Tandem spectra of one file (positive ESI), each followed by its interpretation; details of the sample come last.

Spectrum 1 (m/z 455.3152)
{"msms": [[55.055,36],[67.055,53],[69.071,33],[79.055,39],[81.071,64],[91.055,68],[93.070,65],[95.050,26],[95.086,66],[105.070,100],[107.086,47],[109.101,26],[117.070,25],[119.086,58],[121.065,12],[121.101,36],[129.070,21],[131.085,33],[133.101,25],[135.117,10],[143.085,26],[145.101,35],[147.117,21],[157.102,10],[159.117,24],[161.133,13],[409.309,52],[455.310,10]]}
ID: Ion formula C29H43O4+; adduct and structure open. (p = 0.99). RT 6.6 min. CE 60.
Annotated peaks: m/z 161.133 C12H17+; m/z 159.117 C12H15+; m/z 157.102 C12H13+; m/z 147.117 C11H15+; m/z 145.101 C11H13+; m/z 143.085 C11H11+; m/z 135.117 C10H15+; m/z 133.101 C10H13+; m/z 131.085 C10H11+; m/z 129.070 C10H9+; m/z 121.101 C9H13+; m/z 121.065 C8H9O+; m/z 119.086 C9H11+; m/z 117.070 C9H9+; m/z 109.101 C8H13+; m/z 107.086 C8H11+; m/z 105.070 C8H9+; m/z 95.086 C7H11+; m/z 95.050 C6H7O+; m/z 93.070 C7H9+; m/z 91.055 C7H7+; m/z 81.071 C6H9+; m/z 79.055 C6H7+; m/z 69.071 C5H9+; m/z 67.055 C5H7+; m/z 55.055 C4H7+

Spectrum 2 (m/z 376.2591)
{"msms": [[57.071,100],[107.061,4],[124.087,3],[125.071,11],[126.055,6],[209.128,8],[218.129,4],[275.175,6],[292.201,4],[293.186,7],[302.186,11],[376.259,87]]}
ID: Not annotated. RT 6.6 min. CE 60.

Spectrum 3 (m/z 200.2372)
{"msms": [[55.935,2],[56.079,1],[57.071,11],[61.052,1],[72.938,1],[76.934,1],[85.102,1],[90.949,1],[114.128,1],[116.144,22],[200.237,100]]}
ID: Ion formula C13H30N+; adduct and structure open. Class: Organonitrogen compounds. (p = 1.00). RT 6.2 min. CE 60.
Annotated peaks: m/z 200.237 C13H30N+ (precursor); m/z 116.144 C7H18N+; m/z 114.128 C7H16N+; m/z 85.102 C6H13+; m/z 57.071 C4H9+

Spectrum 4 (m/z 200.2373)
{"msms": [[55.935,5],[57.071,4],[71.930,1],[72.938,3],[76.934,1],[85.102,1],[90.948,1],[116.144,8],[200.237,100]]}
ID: Ion formula C13H30N+; adduct and structure open. Class: Organonitrogen compounds. (p = 1.00). RT 5.9 min. CE 60.
Annotated peaks: m/z 200.237 C13H30N+ (precursor); m/z 116.144 C7H18N+; m/z 85.102 C6H13+; m/z 57.071 C4H9+

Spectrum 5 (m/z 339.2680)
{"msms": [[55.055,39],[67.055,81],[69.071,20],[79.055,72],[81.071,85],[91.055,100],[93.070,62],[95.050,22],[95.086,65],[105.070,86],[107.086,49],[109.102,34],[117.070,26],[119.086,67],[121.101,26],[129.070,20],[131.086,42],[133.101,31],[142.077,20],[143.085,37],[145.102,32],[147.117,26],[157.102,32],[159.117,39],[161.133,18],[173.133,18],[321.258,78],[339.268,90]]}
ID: Ion formula C24H35O+; adduct and structure open. (p = 0.97). RT 6.4 min. CE 60.
Annotated peaks: m/z 339.268 C24H35O+ (precursor); m/z 173.133 C13H17+; m/z 161.133 C12H17+; m/z 159.117 C12H15+; m/z 157.102 C12H13+; m/z 147.117 C11H15+; m/z 145.102 C11H13+; m/z 143.085 C11H11+; m/z 142.077 C11H10+•; m/z 133.101 C10H13+; m/z 131.086 C10H11+; m/z 129.070 C10H9+; m/z 121.101 C9H13+; m/z 119.086 C9H11+; m/z 117.070 C9H9+; m/z 109.102 C8H13+; m/z 107.086 C8H11+; m/z 105.070 C8H9+; m/z 95.086 C7H11+; m/z 95.050 C6H7O+; m/z 93.070 C7H9+; m/z 91.055 C7H7+; m/z 81.071 C6H9+; m/z 79.055 C6H7+; m/z 69.071 C5H9+; m/z 67.055 C5H7+; m/z 55.055 C4H7+

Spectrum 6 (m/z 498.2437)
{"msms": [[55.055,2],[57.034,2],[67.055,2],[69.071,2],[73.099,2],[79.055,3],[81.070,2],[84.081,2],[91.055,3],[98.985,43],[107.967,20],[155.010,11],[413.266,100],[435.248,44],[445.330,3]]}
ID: No confident match or formula. RT 6.4 min. CE 60.

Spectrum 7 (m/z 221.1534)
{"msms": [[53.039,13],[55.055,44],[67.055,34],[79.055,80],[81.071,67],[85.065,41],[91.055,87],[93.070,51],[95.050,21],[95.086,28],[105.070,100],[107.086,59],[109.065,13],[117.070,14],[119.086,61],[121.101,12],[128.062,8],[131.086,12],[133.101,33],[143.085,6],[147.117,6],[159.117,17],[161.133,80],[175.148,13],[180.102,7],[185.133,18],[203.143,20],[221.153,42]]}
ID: Ion formula C14H21O2+; adduct and structure open. (p = 1.00). RT 5.8 min. CE 60.
Annotated peaks: m/z 221.153 C14H21O2+ (precursor); m/z 185.133 C14H17+; m/z 175.148 C13H19+; m/z 161.133 C12H17+; m/z 159.117 C12H15+; m/z 147.117 C11H15+; m/z 143.085 C11H11+; m/z 133.101 C10H13+; m/z 131.086 C10H11+; m/z 121.101 C9H13+; m/z 119.086 C9H11+; m/z 117.070 C9H9+; m/z 109.065 C7H9O+; m/z 107.086 C8H11+; m/z 105.070 C8H9+; m/z 95.086 C7H11+; m/z 95.050 C6H7O+; m/z 93.070 C7H9+; m/z 91.055 C7H7+; m/z 85.065 C5H9O+; m/z 81.071 C6H9+; m/z 79.055 C6H7+; m/z 67.055 C5H7+; m/z 55.055 C4H7+; m/z 53.039 C4H5+

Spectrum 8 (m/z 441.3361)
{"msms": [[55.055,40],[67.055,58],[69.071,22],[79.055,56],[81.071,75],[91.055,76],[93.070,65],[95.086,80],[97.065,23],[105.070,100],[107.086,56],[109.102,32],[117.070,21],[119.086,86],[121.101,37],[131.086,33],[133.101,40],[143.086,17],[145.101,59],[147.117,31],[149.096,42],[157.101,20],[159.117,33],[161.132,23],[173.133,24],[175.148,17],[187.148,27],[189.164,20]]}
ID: Ion formula C29H45O3+; adduct and structure open. (p = 1.00). RT 6.7 min. CE 60.
Annotated peaks: m/z 187.148 C14H19+; m/z 175.148 C13H19+; m/z 173.133 C13H17+; m/z 161.132 C12H17+; m/z 159.117 C12H15+; m/z 157.101 C12H13+; m/z 149.096 C10H13O+; m/z 147.117 C11H15+; m/z 145.101 C11H13+; m/z 143.086 C11H11+; m/z 133.101 C10H13+; m/z 131.086 C10H11+; m/z 121.101 C9H13+; m/z 119.086 C9H11+; m/z 117.070 C9H9+; m/z 109.102 C8H13+; m/z 107.086 C8H11+; m/z 105.070 C8H9+; m/z 97.065 C6H9O+; m/z 95.086 C7H11+; m/z 93.070 C7H9+; m/z 91.055 C7H7+; m/z 81.071 C6H9+; m/z 79.055 C6H7+; m/z 69.071 C5H9+; m/z 67.055 C5H7+; m/z 55.055 C4H7+

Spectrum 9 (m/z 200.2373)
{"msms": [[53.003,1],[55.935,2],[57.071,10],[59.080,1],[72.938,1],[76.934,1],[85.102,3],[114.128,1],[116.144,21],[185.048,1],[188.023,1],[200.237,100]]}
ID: Ion formula C13H30N+; adduct and structure open. Class: Organonitrogen compounds. (p = 1.00). RT 6.5 min. CE 60.
Annotated peaks: m/z 200.237 C13H30N+ (precursor); m/z 116.144 C7H18N+; m/z 114.128 C7H16N+; m/z 85.102 C6H13+; m/z 57.071 C4H9+

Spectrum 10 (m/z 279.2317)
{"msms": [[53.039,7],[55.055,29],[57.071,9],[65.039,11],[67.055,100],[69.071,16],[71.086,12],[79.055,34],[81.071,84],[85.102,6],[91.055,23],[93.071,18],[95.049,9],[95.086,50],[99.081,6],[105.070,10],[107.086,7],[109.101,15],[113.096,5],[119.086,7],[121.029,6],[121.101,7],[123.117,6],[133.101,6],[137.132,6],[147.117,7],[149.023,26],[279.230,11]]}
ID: Ion formula C18H31O2+; adduct and structure open. Class: Fatty Acyls. (p = 1.00). RT 6.6 min. CE 60.
Annotated peaks: m/z 279.230 C18H31O2+ (precursor); m/z 147.117 C11H15+; m/z 133.101 C10H13+; m/z 123.117 C9H15+; m/z 121.101 C9H13+; m/z 119.086 C9H11+; m/z 113.096 C7H13O+; m/z 109.101 C8H13+; m/z 107.086 C8H11+; m/z 105.070 C8H9+; m/z 99.081 C6H11O+; m/z 95.086 C7H11+; m/z 95.049 C6H7O+; m/z 93.071 C7H9+; m/z 91.055 C7H7+; m/z 85.102 C6H13+; m/z 81.071 C6H9+; m/z 79.055 C6H7+; m/z 71.086 C5H11+; m/z 69.071 C5H9+; m/z 67.055 C5H7+; m/z 65.039 C5H5+; m/z 57.071 C4H9+; m/z 55.055 C4H7+; m/z 53.039 C4H5+

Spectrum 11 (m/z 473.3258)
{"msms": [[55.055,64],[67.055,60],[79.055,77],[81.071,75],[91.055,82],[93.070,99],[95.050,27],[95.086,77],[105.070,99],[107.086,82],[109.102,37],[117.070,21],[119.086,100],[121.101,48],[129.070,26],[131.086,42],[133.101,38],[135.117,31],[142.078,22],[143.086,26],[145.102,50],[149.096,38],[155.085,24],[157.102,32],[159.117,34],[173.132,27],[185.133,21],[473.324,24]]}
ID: Ion formula C29H45O5+; adduct and structure open. (p = 0.99). RT 5.8 min. CE 60.
Annotated peaks: m/z 473.324 C29H45O5+ (precursor); m/z 185.133 C14H17+; m/z 173.132 C13H17+; m/z 159.117 C12H15+; m/z 157.102 C12H13+; m/z 155.085 C12H11+; m/z 149.096 C10H13O+; m/z 145.102 C11H13+; m/z 143.086 C11H11+; m/z 142.078 C11H10+•; m/z 135.117 C10H15+; m/z 133.101 C10H13+; m/z 131.086 C10H11+; m/z 129.070 C10H9+; m/z 121.101 C9H13+; m/z 119.086 C9H11+; m/z 117.070 C9H9+; m/z 109.102 C8H13+; m/z 107.086 C8H11+; m/z 105.070 C8H9+; m/z 95.086 C7H11+; m/z 95.050 C6H7O+; m/z 93.070 C7H9+; m/z 91.055 C7H7+; m/z 81.071 C6H9+; m/z 79.055 C6H7+; m/z 67.055 C5H7+; m/z 55.055 C4H7+

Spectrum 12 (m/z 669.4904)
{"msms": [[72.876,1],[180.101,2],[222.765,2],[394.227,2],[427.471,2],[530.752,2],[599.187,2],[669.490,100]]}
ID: Not annotated. RT 6.2 min. CE 60.

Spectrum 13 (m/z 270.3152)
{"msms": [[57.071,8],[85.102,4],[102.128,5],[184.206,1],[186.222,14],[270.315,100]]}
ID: Ion formula C18H40N+; adduct and structure open. Class: Organonitrogen compounds. (p = 1.00). RT 6.1 min. CE 60.
Annotated peaks: m/z 270.315 C18H40N+ (precursor); m/z 186.222 C12H28N+; m/z 102.128 C6H16N+; m/z 85.102 C6H13+; m/z 57.071 C4H9+

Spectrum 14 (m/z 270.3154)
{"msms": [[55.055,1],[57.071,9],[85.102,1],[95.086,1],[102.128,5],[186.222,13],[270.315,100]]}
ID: Ion formula C18H40N+; adduct and structure open. Class: Organonitrogen compounds. (p = 1.00). RT 6.5 min. CE 60.
Annotated peaks: m/z 270.315 C18H40N+ (precursor); m/z 186.222 C12H28N+; m/z 102.128 C6H16N+; m/z 85.102 C6H13+; m/z 57.071 C4H9+; m/z 55.055 C4H7+

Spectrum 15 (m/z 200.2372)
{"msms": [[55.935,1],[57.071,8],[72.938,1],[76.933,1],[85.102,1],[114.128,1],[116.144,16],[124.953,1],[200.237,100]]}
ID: Ion formula C13H30N+; adduct and structure open. Class: Organonitrogen compounds. (p = 1.00). RT 5.8 min. CE 60.
Annotated peaks: m/z 200.237 C13H30N+ (precursor); m/z 116.144 C7H18N+; m/z 114.128 C7H16N+; m/z 85.102 C6H13+; m/z 57.071 C4H9+

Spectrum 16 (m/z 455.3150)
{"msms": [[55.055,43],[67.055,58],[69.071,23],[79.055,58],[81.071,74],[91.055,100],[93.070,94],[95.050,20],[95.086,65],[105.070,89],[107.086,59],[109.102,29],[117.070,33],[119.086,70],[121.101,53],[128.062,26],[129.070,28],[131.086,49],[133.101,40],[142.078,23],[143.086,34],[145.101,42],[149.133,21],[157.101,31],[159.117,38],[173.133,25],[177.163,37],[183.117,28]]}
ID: Ion formula C29H43O4+; adduct and structure open. (p = 0.99). RT 5.8 min. CE 60.
Annotated peaks: m/z 183.117 C14H15+; m/z 173.133 C13H17+; m/z 159.117 C12H15+; m/z 157.101 C12H13+; m/z 149.133 C11H17+; m/z 145.101 C11H13+; m/z 143.086 C11H11+; m/z 142.078 C11H10+•; m/z 131.086 C10H11+; m/z 129.070 C10H9+; m/z 128.062 C10H8+•; m/z 121.101 C9H13+; m/z 119.086 C9H11+; m/z 117.070 C9H9+; m/z 109.102 C8H13+; m/z 107.086 C8H11+; m/z 105.070 C8H9+; m/z 95.086 C7H11+; m/z 95.050 C6H7O+; m/z 93.070 C7H9+; m/z 91.055 C7H7+; m/z 81.071 C6H9+; m/z 79.055 C6H7+; m/z 69.071 C5H9+; m/z 67.055 C5H7+; m/z 55.055 C4H7+

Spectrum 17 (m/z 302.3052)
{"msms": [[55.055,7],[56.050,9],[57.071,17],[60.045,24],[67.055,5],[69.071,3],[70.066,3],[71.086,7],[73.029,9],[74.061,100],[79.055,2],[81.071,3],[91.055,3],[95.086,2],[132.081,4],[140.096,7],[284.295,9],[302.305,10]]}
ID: Ion formula C18H40NO2+; adduct and structure open. (p = 1.00). RT 6.6 min. CE 60.
Annotated peaks: m/z 302.305 C18H40NO2+ (precursor); m/z 74.061 C3H8NO+; m/z 73.029 C3H5O2+; m/z 71.086 C5H11+; m/z 67.055 C5H7+; m/z 60.045 C2H6NO+; m/z 57.071 C4H9+; m/z 56.050 C3H6N+; m/z 55.055 C4H7+

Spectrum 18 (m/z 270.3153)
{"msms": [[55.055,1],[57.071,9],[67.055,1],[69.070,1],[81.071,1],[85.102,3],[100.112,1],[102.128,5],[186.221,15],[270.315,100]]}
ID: Ion formula C18H40N+; adduct and structure open. Class: Organonitrogen compounds. (p = 1.00). RT 6.3 min. CE 60.
Annotated peaks: m/z 270.315 C18H40N+ (precursor); m/z 186.221 C12H28N+; m/z 102.128 C6H16N+; m/z 100.112 C6H14N+; m/z 85.102 C6H13+; m/z 57.071 C4H9+; m/z 55.055 C4H7+

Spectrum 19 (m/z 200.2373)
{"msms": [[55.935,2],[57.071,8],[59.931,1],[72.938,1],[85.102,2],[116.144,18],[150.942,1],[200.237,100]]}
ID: Ion formula C13H30N+; adduct and structure open. Class: Organonitrogen compounds. (p = 1.00). RT 6.7 min. CE 60.
Annotated peaks: m/z 200.237 C13H30N+ (precursor); m/z 116.144 C7H18N+; m/z 85.102 C6H13+; m/z 57.071 C4H9+

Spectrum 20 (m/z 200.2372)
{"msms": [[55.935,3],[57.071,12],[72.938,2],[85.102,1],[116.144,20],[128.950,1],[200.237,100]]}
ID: Ion formula C13H30N+; adduct and structure open. Class: Organonitrogen compounds. (p = 1.00). RT 6.3 min. CE 60.
Annotated peaks: m/z 200.237 C13H30N+ (precursor); m/z 116.144 C7H18N+; m/z 85.102 C6H13+; m/z 57.071 C4H9+

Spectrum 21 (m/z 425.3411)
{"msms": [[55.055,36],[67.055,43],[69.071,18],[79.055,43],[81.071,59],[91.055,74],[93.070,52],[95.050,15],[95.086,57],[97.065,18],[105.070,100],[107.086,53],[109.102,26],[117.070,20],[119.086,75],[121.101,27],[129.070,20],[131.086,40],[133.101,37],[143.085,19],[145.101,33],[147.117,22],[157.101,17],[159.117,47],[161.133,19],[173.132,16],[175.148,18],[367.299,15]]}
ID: Ion formula C29H45O2+; adduct and structure open. (p = 0.99). RT 6.2 min. CE 60.
Annotated peaks: m/z 175.148 C13H19+; m/z 173.132 C13H17+; m/z 161.133 C12H17+; m/z 159.117 C12H15+; m/z 157.101 C12H13+; m/z 147.117 C11H15+; m/z 145.101 C11H13+; m/z 143.085 C11H11+; m/z 133.101 C10H13+; m/z 131.086 C10H11+; m/z 129.070 C10H9+; m/z 121.101 C9H13+; m/z 119.086 C9H11+; m/z 117.070 C9H9+; m/z 109.102 C8H13+; m/z 107.086 C8H11+; m/z 105.070 C8H9+; m/z 97.065 C6H9O+; m/z 95.086 C7H11+; m/z 95.050 C6H7O+; m/z 93.070 C7H9+; m/z 91.055 C7H7+; m/z 81.071 C6H9+; m/z 79.055 C6H7+; m/z 69.071 C5H9+; m/z 67.055 C5H7+; m/z 55.055 C4H7+

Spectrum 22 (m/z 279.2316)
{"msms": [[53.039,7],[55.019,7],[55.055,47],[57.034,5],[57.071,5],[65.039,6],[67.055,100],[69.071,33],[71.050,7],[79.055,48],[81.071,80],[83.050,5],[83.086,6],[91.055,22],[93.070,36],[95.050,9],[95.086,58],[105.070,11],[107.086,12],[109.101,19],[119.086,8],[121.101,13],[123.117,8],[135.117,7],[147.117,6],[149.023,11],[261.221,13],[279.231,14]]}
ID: Ion formula C18H31O2+; adduct and structure open. Class: Fatty Acyls. (p = 1.00). RT 6.1 min. CE 60.
Annotated peaks: m/z 279.231 C18H31O2+ (precursor); m/z 147.117 C11H15+; m/z 135.117 C10H15+; m/z 123.117 C9H15+; m/z 121.101 C9H13+; m/z 119.086 C9H11+; m/z 109.101 C8H13+; m/z 107.086 C8H11+; m/z 105.070 C8H9+; m/z 95.086 C7H11+; m/z 95.050 C6H7O+; m/z 93.070 C7H9+; m/z 91.055 C7H7+; m/z 83.086 C6H11+; m/z 83.050 C5H7O+; m/z 81.071 C6H9+; m/z 79.055 C6H7+; m/z 71.050 C4H7O+; m/z 69.071 C5H9+; m/z 67.055 C5H7+; m/z 65.039 C5H5+; m/z 57.071 C4H9+; m/z 57.034 C3H5O+; m/z 55.055 C4H7+; m/z 55.019 C3H3O+; m/z 53.039 C4H5+

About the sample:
Organism: Rattus norvegicus
Mass spectrometer: Thermo Q Exactive Orbitrap
Time: 2 weeks
Material: feces
Dose: 0.315 g/kg body weight
Health: CCl4-induced liver fibrosis
Treatment: Rhododendron molle extract
This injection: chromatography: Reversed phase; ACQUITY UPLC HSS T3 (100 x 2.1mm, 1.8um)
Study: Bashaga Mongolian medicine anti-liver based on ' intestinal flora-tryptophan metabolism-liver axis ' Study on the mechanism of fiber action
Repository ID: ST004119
